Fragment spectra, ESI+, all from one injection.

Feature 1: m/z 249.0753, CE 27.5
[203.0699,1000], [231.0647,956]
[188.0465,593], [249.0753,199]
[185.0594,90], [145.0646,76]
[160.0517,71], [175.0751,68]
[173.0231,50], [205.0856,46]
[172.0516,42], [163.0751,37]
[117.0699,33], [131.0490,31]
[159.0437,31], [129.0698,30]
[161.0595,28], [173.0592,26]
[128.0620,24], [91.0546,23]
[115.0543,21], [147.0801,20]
C13H13O5+; most likely C13H12O5 as [M+H]+. No structure assigned. Estimated probability 0.96.
Possible structures for C13H12O5 [M+H]+ (probability): 3-(4,7-dimethoxy-1-benzofuran-5-yl)prop-2-enoic acid, COc1c(C=CC(=O)O)cc(OC)c2occc12 (0.06); Coriandrone E, COc1c2c(cc3occc13)C(O)C(C)OC2=O (0.05); none of these (0.89)
Fragment ions: 249.0753 = precursor; 231.0647 = C13H11O4+ (loss of H2O); 205.0856 = C12H13O3+ (loss of CO2); 203.0699 = C12H11O3+ (loss of CH2O2); 188.0465 = C11H8O3+•; 185.0594 = C12H9O2+ (loss of CH2O2 + H2O); 175.0751 = C11H11O2+ (loss of C2H2O3); 145.0646 = C10H9O+

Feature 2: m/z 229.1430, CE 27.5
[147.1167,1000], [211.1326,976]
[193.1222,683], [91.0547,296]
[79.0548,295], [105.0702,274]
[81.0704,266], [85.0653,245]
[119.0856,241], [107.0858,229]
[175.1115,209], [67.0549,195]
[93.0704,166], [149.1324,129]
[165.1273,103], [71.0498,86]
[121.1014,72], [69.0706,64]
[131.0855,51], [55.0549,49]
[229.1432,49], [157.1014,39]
C12H21O4+; most likely C12H20O4 as [M+H]+. No structure assigned. Estimated probability 0.94.
Fragment ions: 229.1432 = precursor; 211.1326 = C12H19O3+ (loss of H2O); 193.1222 = C12H17O2+ (loss of 2 H2O); 175.1115 = C12H15O+ (loss of 3 H2O); 165.1273 = C11H17O+ (loss of CH2O2 + H2O); 149.1324 = C11H17+ (loss of CH4O4); 147.1167 = C11H15+ (loss of CH6O4); 131.0855 = C10H11+ (loss of C2H10O4); 121.1014 = C9H13+; 119.0856 = C9H11+; 107.0858 = C8H11+; 105.0702 = C8H9+; 93.0704 = C7H9+; 91.0547 = C7H7+; 85.0653 = C5H9O+; 81.0704 = C6H9+; 79.0548 = C6H7+; 71.0498 = C4H7O+; 69.0706 = C5H9+; 67.0549 = C5H7+; 55.0549 = C4H7+

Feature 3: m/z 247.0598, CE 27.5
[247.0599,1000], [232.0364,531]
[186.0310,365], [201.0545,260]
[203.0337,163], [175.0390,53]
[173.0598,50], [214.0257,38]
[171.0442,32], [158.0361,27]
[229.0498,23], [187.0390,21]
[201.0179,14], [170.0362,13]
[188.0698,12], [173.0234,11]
C13H11O5+; most likely C13H10O5 as [M+H]+. No structure assigned. Estimated probability 0.98.
Possible structures for C13H10O5 [M+H]+ (probability): Coriandrone C, COc1c2ccoc2cc2cc(CO)oc(=O)c12 (0.10); none of these (0.90)
Fragment ions: 247.0599 = precursor; 232.0364 = C12H8O5+•; 229.0498 = C13H9O4+ (loss of H2O); 203.0337 = C11H7O4+ (loss of C2H4O); 201.0545 = C12H9O3+ (loss of CH2O2); 186.0310 = C11H6O3+•; 175.0390 = C10H7O3+ (loss of C3H4O2); 173.0598 = C11H9O2+ (loss of C2H2O3); 171.0442 = C11H7O2+ (loss of C2H4O3)

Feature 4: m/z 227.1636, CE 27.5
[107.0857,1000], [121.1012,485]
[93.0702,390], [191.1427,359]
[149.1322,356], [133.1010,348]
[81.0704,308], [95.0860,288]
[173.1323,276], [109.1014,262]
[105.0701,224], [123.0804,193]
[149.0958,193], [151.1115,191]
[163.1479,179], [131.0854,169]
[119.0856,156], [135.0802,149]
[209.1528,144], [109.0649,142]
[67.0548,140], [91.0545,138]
Composition C13H23O3+; not identified further. Estimated probability 1.00.
Fragment ions: 191.1427 = C13H19O+ (loss of 2 H2O); 173.1323 = C13H17+ (loss of 3 H2O); 163.1479 = C12H19+ (loss of CH2O2 + H2O); 151.1115 = C10H15O+ (loss of C3H8O2); 149.1322 = C11H17+ (loss of C2H6O3); 149.0958 = C10H13O+ (loss of C3H10O2); 133.1010 = C10H13+ (loss of C3H10O3); 131.0854 = C10H11+ (loss of C3H12O3); 123.0804 = C8H11O+; 121.1012 = C9H13+; 119.0856 = C9H11+; 109.1014 = C8H13+; 109.0649 = C7H9O+; 107.0857 = C8H11+; 105.0701 = C8H9+; 95.0860 = C7H11+; 93.0702 = C7H9+; 91.0545 = C7H7+; 81.0704 = C6H9+; 67.0548 = C5H7+

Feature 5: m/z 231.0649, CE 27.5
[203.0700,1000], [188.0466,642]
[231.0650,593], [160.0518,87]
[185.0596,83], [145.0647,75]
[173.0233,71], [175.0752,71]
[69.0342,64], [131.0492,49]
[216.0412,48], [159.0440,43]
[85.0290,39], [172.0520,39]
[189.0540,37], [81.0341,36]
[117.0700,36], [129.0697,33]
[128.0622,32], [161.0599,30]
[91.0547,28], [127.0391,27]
Composition C13H11O4+; not identified further. Estimated probability 1.00.
Fragment ions: 231.0650 = precursor; 203.0700 = C12H11O3+ (loss of CO); 188.0466 = C11H8O3+•; 185.0596 = C12H9O2+ (loss of CH2O2); 175.0752 = C11H11O2+ (loss of C2O2); 159.0440 = C10H7O2+ (loss of C3H4O2); 145.0647 = C10H9O+ (loss of C3H2O3); 131.0492 = C9H7O+; 69.0342 = C4H5O+

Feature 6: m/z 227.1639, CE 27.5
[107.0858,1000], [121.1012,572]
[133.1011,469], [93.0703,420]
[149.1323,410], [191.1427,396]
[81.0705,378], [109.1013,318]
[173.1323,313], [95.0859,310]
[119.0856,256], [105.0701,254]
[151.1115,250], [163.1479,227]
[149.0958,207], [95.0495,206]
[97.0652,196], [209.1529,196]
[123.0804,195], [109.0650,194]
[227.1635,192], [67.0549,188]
C13H23O3+; most likely C13H22O3 as [M+H]+. No structure assigned. Estimated probability 0.96.
Fragment ions: 227.1635 = precursor; 209.1529 = C13H21O2+ (loss of H2O); 191.1427 = C13H19O+ (loss of 2 H2O); 173.1323 = C13H17+ (loss of 3 H2O); 163.1479 = C12H19+ (loss of CH2O2 + H2O); 151.1115 = C10H15O+ (loss of C3H8O2); 149.1323 = C11H17+ (loss of C2H6O3); 149.0958 = C10H13O+ (loss of C3H10O2); 133.1011 = C10H13+ (loss of C3H10O3); 123.0804 = C8H11O+; 121.1012 = C9H13+; 119.0856 = C9H11+; 109.1013 = C8H13+; 109.0650 = C7H9O+; 107.0858 = C8H11+; 105.0701 = C8H9+; 97.0652 = C6H9O+; 95.0859 = C7H11+; 95.0495 = C6H7O+; 93.0703 = C7H9+; 81.0705 = C6H9+; 67.0549 = C5H7+

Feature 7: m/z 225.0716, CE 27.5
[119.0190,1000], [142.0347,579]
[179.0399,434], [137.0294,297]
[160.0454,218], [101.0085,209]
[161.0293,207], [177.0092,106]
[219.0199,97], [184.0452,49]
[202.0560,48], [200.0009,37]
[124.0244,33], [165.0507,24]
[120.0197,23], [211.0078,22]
No annotation.

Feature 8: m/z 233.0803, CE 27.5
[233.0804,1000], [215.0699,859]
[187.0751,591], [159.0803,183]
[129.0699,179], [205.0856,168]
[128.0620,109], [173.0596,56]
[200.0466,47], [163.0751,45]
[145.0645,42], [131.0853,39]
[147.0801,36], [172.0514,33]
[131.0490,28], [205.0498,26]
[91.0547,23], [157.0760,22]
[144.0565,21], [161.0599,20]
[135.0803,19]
Composition C13H13O4+; not identified further. Estimated probability 1.00.
Fragment ions: 233.0804 = precursor; 215.0699 = C13H11O3+ (loss of H2O); 205.0856 = C12H13O3+ (loss of CO); 187.0751 = C12H11O2+ (loss of CH2O2); 173.0596 = C11H9O2+ (loss of C2H4O2); 163.0751 = C10H11O2+ (loss of C3H2O2); 159.0803 = C11H11O+ (loss of C2H2O3); 147.0801 = C10H11O+ (loss of C3H2O3); 145.0645 = C10H9O+ (loss of C3H4O3); 131.0853 = C10H11+; 129.0699 = C10H9+; 128.0620 = C10H8+•

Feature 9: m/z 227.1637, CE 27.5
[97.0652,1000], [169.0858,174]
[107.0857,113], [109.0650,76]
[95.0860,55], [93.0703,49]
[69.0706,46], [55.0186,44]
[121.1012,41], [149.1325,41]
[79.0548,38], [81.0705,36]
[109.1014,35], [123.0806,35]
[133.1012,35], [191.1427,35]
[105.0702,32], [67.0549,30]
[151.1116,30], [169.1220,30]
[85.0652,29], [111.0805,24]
C13H23O3+; most likely C13H22O3 as [M+H]+. No structure assigned. Estimated probability 0.94.
Fragment ions: 169.0858 = C9H13O3+ (loss of C4H10); 149.1325 = C11H17+ (loss of C2H6O3); 121.1012 = C9H13+; 109.0650 = C7H9O+; 107.0857 = C8H11+; 97.0652 = C6H9O+; 95.0860 = C7H11+; 93.0703 = C7H9+; 69.0706 = C5H9+; 55.0186 = C3H3O+

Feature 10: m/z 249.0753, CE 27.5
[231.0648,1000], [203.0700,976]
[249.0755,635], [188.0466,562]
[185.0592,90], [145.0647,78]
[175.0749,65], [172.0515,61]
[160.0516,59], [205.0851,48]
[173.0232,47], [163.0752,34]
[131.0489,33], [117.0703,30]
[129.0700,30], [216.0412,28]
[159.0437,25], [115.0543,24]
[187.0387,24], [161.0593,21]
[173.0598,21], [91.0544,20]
C13H13O5+; most likely C13H12O5 as [M+H]+. No structure assigned. Estimated probability 0.96.
Possible structures for C13H12O5 [M+H]+ (probability): 3-(4,7-dimethoxy-1-benzofuran-5-yl)prop-2-enoic acid, COc1c(C=CC(=O)O)cc(OC)c2occc12 (0.06); Coriandrone E, COc1c2c(cc3occc13)C(O)C(C)OC2=O (0.05); none of these (0.89)
Fragment ions: 249.0755 = precursor; 231.0648 = C13H11O4+ (loss of H2O); 203.0700 = C12H11O3+ (loss of CH2O2); 188.0466 = C11H8O3+•; 185.0592 = C12H9O2+ (loss of CH2O2 + H2O); 175.0749 = C11H11O2+ (loss of C2H2O3); 145.0647 = C10H9O+

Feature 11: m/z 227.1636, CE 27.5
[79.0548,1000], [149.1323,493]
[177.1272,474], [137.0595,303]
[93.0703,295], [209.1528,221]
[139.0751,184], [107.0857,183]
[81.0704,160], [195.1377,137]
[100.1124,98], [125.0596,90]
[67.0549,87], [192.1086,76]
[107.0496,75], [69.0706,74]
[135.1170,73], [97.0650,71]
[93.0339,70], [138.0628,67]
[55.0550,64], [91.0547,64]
Composition C13H23O3+; not identified further. Estimated probability 1.00.
Fragment ions: 195.1377 = C12H19O2+ (loss of CH4O); 177.1272 = C12H17O+ (loss of CH6O2); 149.1323 = C11H17+ (loss of C2H6O3); 139.0751 = C8H11O2+ (loss of C5H12O); 135.1170 = C10H15+ (loss of C3H8O3); 125.0596 = C7H9O2+; 107.0857 = C8H11+; 107.0496 = C7H7O+; 97.0650 = C6H9O+; 93.0703 = C7H9+; 93.0339 = C6H5O+; 91.0547 = C7H7+; 81.0704 = C6H9+; 79.0548 = C6H7+; 69.0706 = C5H9+; 67.0549 = C5H7+; 55.0550 = C4H7+

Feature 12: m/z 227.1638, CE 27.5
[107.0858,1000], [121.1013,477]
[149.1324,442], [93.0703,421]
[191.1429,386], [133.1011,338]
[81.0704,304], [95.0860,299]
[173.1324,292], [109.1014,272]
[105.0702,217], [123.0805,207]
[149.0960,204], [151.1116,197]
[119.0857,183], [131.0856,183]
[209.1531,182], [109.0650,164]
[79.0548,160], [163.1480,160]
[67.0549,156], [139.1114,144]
Composition C13H23O3+; not identified further. Estimated probability 1.00.
Fragment ions: 209.1531 = C13H21O2+ (loss of H2O); 191.1429 = C13H19O+ (loss of 2 H2O); 173.1324 = C13H17+ (loss of 3 H2O); 163.1480 = C12H19+ (loss of CH2O2 + H2O); 151.1116 = C10H15O+ (loss of C3H8O2); 149.1324 = C11H17+ (loss of C2H6O3); 149.0960 = C10H13O+ (loss of C3H10O2); 139.1114 = C9H15O+ (loss of C4H8O2); 133.1011 = C10H13+ (loss of C3H10O3); 131.0856 = C10H11+ (loss of C3H12O3); 123.0805 = C8H11O+; 121.1013 = C9H13+; 119.0857 = C9H11+; 109.1014 = C8H13+; 109.0650 = C7H9O+; 107.0858 = C8H11+; 105.0702 = C8H9+; 95.0860 = C7H11+; 93.0703 = C7H9+; 81.0704 = C6H9+; 79.0548 = C6H7+; 67.0549 = C5H7+

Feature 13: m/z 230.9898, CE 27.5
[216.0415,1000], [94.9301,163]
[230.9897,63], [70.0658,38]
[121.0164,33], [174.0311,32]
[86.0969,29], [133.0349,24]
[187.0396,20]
Not annotated.

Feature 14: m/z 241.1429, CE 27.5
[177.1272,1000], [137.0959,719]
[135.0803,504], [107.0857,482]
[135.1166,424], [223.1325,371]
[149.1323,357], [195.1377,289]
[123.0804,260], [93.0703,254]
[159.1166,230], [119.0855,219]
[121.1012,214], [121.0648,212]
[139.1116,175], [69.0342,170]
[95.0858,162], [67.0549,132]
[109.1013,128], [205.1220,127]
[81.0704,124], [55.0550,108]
C13H21O4+; most likely C13H20O4 as [M+H]+. No structure assigned. Estimated probability 0.97.
Fragment ions: 223.1325 = C13H19O3+ (loss of H2O); 205.1220 = C13H17O2+ (loss of 2 H2O); 195.1377 = C12H19O2+ (loss of CH2O2); 177.1272 = C12H17O+ (loss of CH2O2 + H2O); 159.1166 = C12H15+ (loss of CH6O4); 149.1323 = C11H17+ (loss of C2H4O4); 139.1116 = C9H15O+; 137.0959 = C9H13O+; 135.1166 = C10H15+; 135.0803 = C9H11O+; 123.0804 = C8H11O+; 121.1012 = C9H13+; 121.0648 = C8H9O+; 119.0855 = C9H11+; 109.1013 = C8H13+; 107.0857 = C8H11+; 95.0858 = C7H11+; 93.0703 = C7H9+; 81.0704 = C6H9+; 69.0342 = C4H5O+; 67.0549 = C5H7+; 55.0550 = C4H7+

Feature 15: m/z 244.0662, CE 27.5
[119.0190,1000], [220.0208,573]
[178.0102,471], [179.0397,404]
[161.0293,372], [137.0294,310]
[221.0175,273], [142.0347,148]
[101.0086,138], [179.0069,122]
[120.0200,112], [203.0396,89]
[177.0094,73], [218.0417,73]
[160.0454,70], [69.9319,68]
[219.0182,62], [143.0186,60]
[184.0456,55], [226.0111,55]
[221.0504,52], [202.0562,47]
No annotation.

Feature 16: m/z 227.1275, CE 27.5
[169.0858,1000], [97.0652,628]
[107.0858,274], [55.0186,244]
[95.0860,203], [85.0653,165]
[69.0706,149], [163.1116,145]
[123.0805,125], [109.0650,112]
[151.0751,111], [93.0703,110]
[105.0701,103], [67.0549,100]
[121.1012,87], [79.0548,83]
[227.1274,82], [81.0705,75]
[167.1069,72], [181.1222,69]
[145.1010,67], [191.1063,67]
C12H19O4+; most likely C12H18O4 as [M+H]+. No structure assigned. Estimated probability 0.91.
Fragment ions: 227.1274 = precursor; 191.1063 = C12H15O2+ (loss of 2 H2O); 181.1222 = C11H17O2+ (loss of CH2O2); 169.0858 = C9H13O3+ (loss of C3H6O); 167.1069 = C10H15O2+ (loss of C2H4O2); 163.1116 = C11H15O+ (loss of CH2O2 + H2O); 151.0751 = C9H11O2+ (loss of C3H8O2); 145.1010 = C11H13+ (loss of CH6O4); 123.0805 = C8H11O+; 121.1012 = C9H13+; 109.0650 = C7H9O+; 107.0858 = C8H11+; 105.0701 = C8H9+; 97.0652 = C6H9O+; 95.0860 = C7H11+; 93.0703 = C7H9+; 85.0653 = C5H9O+; 81.0705 = C6H9+; 79.0548 = C6H7+; 69.0706 = C5H9+; 67.0549 = C5H7+; 55.0186 = C3H3O+

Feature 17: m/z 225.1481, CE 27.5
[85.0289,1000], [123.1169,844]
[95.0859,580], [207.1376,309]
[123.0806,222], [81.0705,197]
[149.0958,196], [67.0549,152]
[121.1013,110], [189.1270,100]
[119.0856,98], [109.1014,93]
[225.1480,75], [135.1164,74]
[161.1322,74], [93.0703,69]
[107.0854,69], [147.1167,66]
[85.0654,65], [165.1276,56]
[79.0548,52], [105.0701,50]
Composition C13H21O3+; not identified further. Estimated probability 1.00.
Fragment ions: 225.1480 = precursor; 207.1376 = C13H19O2+ (loss of H2O); 189.1270 = C13H17O+ (loss of 2 H2O); 165.1276 = C11H17O+ (loss of C2H4O2); 161.1322 = C12H17+ (loss of CH2O2 + H2O); 149.0958 = C10H13O+ (loss of C3H8O2); 147.1167 = C11H15+ (loss of C2H6O3); 135.1164 = C10H15+ (loss of C3H6O3); 123.1169 = C9H15+; 123.0806 = C8H11O+; 121.1013 = C9H13+; 119.0856 = C9H11+; 109.1014 = C8H13+; 107.0854 = C8H11+; 105.0701 = C8H9+; 95.0859 = C7H11+; 93.0703 = C7H9+; 85.0654 = C5H9O+; 85.0289 = C4H5O2+; 81.0705 = C6H9+; 79.0548 = C6H7+; 67.0549 = C5H7+

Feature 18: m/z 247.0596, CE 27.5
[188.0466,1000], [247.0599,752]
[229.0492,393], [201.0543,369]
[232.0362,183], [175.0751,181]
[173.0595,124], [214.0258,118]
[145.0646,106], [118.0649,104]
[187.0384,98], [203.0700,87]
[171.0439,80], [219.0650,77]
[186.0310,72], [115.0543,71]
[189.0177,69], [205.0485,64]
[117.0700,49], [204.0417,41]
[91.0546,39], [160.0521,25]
C13H11O5+; most likely C13H10O5 as [M+H]+. No structure assigned. Estimated probability 0.85.
Fragment ions: 247.0599 = precursor; 232.0362 = C12H8O5+•; 229.0492 = C13H9O4+ (loss of H2O); 219.0650 = C12H11O4+ (loss of CO); 203.0700 = C12H11O3+ (loss of CO2); 201.0543 = C12H9O3+ (loss of CH2O2); 188.0466 = C11H8O3+•; 187.0384 = C11H7O3+ (loss of C2H4O2); 175.0751 = C11H11O2+ (loss of C2O3); 173.0595 = C11H9O2+ (loss of C2H2O3); 171.0439 = C11H7O2+ (loss of C2H4O3); 145.0646 = C10H9O+; 117.0700 = C9H9+; 115.0543 = C9H7+

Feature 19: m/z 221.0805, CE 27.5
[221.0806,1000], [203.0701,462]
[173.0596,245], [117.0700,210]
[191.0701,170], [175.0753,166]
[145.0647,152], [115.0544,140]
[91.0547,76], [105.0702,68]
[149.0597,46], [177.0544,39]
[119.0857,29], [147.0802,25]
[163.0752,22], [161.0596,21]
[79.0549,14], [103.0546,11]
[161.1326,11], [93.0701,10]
Composition C12H13O4+; not identified further. Estimated probability 1.00.
Fragment ions: 221.0806 = precursor; 203.0701 = C12H11O3+ (loss of H2O); 191.0701 = C11H11O3+ (loss of CH2O); 177.0544 = C10H9O3+ (loss of C2H4O); 175.0753 = C11H11O2+ (loss of CH2O2); 173.0596 = C11H9O2+ (loss of CH4O2); 163.0752 = C10H11O2+ (loss of C2H2O2); 161.0596 = C10H9O2+ (loss of C2H4O2); 149.0597 = C9H9O2+ (loss of C3H4O2); 147.0802 = C10H11O+ (loss of C2H2O3); 145.0647 = C10H9O+ (loss of C2H4O3); 119.0857 = C9H11+; 117.0700 = C9H9+; 115.0544 = C9H7+; 105.0702 = C8H9+; 91.0547 = C7H7+

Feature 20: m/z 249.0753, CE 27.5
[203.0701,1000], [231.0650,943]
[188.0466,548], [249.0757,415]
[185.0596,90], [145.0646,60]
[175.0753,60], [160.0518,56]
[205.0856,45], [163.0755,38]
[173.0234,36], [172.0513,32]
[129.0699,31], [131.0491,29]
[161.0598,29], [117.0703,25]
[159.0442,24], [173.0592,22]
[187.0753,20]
C13H13O5+; most likely C13H12O5 as [M+H]+. No structure assigned. Estimated probability 0.95.
Possible structures for C13H12O5 [M+H]+ (probability): 3-(4,7-dimethoxy-1-benzofuran-5-yl)prop-2-enoic acid, COc1c(C=CC(=O)O)cc(OC)c2occc12 (0.06); Coriandrone E, COc1c2c(cc3occc13)C(O)C(C)OC2=O (0.05); none of these (0.89)
Fragment ions: 249.0757 = precursor; 231.0650 = C13H11O4+ (loss of H2O); 205.0856 = C12H13O3+ (loss of CO2); 203.0701 = C12H11O3+ (loss of CH2O2); 188.0466 = C11H8O3+•; 185.0596 = C12H9O2+ (loss of CH2O2 + H2O); 175.0753 = C11H11O2+ (loss of C2H2O3); 145.0646 = C10H9O+

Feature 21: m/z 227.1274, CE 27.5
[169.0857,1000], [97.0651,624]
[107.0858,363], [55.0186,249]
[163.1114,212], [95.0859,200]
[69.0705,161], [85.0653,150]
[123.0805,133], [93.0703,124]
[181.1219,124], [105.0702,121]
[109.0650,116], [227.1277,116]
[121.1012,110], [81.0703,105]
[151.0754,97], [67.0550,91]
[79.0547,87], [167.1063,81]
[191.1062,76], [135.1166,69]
C12H19O4+; most likely C12H18O4 as [M+H]+. No structure assigned. Estimated probability 0.91.
Fragment ions: 227.1277 = precursor; 191.1062 = C12H15O2+ (loss of 2 H2O); 181.1219 = C11H17O2+ (loss of CH2O2); 169.0857 = C9H13O3+ (loss of C3H6O); 167.1063 = C10H15O2+ (loss of C2H4O2); 163.1114 = C11H15O+ (loss of CH2O2 + H2O); 151.0754 = C9H11O2+ (loss of C3H8O2); 135.1166 = C10H15+ (loss of C2H4O4); 123.0805 = C8H11O+; 121.1012 = C9H13+; 109.0650 = C7H9O+; 107.0858 = C8H11+; 105.0702 = C8H9+; 97.0651 = C6H9O+; 95.0859 = C7H11+; 93.0703 = C7H9+; 85.0653 = C5H9O+; 81.0703 = C6H9+; 79.0547 = C6H7+; 69.0705 = C5H9+; 67.0550 = C5H7+; 55.0186 = C3H3O+

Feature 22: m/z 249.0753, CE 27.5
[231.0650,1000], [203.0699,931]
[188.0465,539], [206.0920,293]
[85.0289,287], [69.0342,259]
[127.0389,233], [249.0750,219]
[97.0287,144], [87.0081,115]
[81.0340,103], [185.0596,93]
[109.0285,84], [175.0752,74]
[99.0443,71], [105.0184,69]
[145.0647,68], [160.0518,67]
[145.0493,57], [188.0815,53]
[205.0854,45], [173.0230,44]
C13H13O5+; most likely C13H12O5 as [M+H]+. No structure assigned. Estimated probability 0.88.
Possible structures for C13H12O5 [M+H]+ (probability): 3-(4,7-dimethoxy-1-benzofuran-5-yl)prop-2-enoic acid, COc1c(C=CC(=O)O)cc(OC)c2occc12 (0.05); Coriandrone E, COc1c2c(cc3occc13)C(O)C(C)OC2=O (0.05); none of these (0.90)
Fragment ions: 249.0750 = precursor; 231.0650 = C13H11O4+ (loss of H2O); 205.0854 = C12H13O3+ (loss of CO2); 203.0699 = C12H11O3+ (loss of CH2O2); 188.0465 = C11H8O3+•; 185.0596 = C12H9O2+ (loss of CH2O2 + H2O); 175.0752 = C11H11O2+ (loss of C2H2O3); 145.0647 = C10H9O+; 145.0493 = C6H9O4+; 127.0389 = C6H7O3+; 109.0285 = C6H5O2+; 105.0184 = C3H5O4+; 99.0443 = C5H7O2+; 97.0287 = C5H5O2+; 87.0081 = C3H3O3+; 85.0289 = C4H5O2+; 81.0340 = C5H5O+; 69.0342 = C4H5O+

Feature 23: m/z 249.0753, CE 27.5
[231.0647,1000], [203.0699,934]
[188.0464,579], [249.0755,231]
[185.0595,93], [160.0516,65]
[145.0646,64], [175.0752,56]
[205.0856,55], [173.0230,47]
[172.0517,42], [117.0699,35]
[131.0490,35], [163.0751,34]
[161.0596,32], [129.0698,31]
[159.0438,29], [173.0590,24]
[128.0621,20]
C13H13O5+; most likely C13H12O5 as [M+H]+. No structure assigned. Estimated probability 0.96.
Possible structures for C13H12O5 [M+H]+ (probability): 3-(4,7-dimethoxy-1-benzofuran-5-yl)prop-2-enoic acid, COc1c(C=CC(=O)O)cc(OC)c2occc12 (0.06); Coriandrone E, COc1c2c(cc3occc13)C(O)C(C)OC2=O (0.05); none of these (0.89)
Fragment ions: 249.0755 = precursor; 231.0647 = C13H11O4+ (loss of H2O); 205.0856 = C12H13O3+ (loss of CO2); 203.0699 = C12H11O3+ (loss of CH2O2); 188.0464 = C11H8O3+•; 185.0595 = C12H9O2+ (loss of CH2O2 + H2O); 175.0752 = C11H11O2+ (loss of C2H2O3); 145.0646 = C10H9O+

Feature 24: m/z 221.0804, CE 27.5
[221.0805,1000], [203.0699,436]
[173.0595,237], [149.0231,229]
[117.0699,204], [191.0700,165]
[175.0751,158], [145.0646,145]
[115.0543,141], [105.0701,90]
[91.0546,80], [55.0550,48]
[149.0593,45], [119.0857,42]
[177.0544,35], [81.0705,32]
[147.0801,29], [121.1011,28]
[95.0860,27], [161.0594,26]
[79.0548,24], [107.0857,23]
Composition C12H13O4+; not identified further. Estimated probability 1.00.
Fragment ions: 221.0805 = precursor; 203.0699 = C12H11O3+ (loss of H2O); 191.0700 = C11H11O3+ (loss of CH2O); 177.0544 = C10H9O3+ (loss of C2H4O); 175.0751 = C11H11O2+ (loss of CH2O2); 173.0595 = C11H9O2+ (loss of CH4O2); 161.0594 = C10H9O2+ (loss of C2H4O2); 149.0593 = C9H9O2+ (loss of C3H4O2); 149.0231 = C8H5O3+ (loss of C4H8O); 147.0801 = C10H11O+ (loss of C2H2O3); 145.0646 = C10H9O+ (loss of C2H4O3); 121.1011 = C9H13+ (loss of C3O4); 119.0857 = C9H11+; 117.0699 = C9H9+; 115.0543 = C9H7+; 107.0857 = C8H11+; 105.0701 = C8H9+; 91.0546 = C7H7+; 81.0705 = C6H9+; 79.0548 = C6H7+; 55.0550 = C4H7+

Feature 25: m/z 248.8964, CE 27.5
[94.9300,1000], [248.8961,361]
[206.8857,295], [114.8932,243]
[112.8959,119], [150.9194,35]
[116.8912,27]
Unassigned.

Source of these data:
Study organism: Coriandrum sativum
Acquired on: Q Exactive
Dataset: Reference metabolome of Coriandrum sativum, several tissues, redundant spectra removed
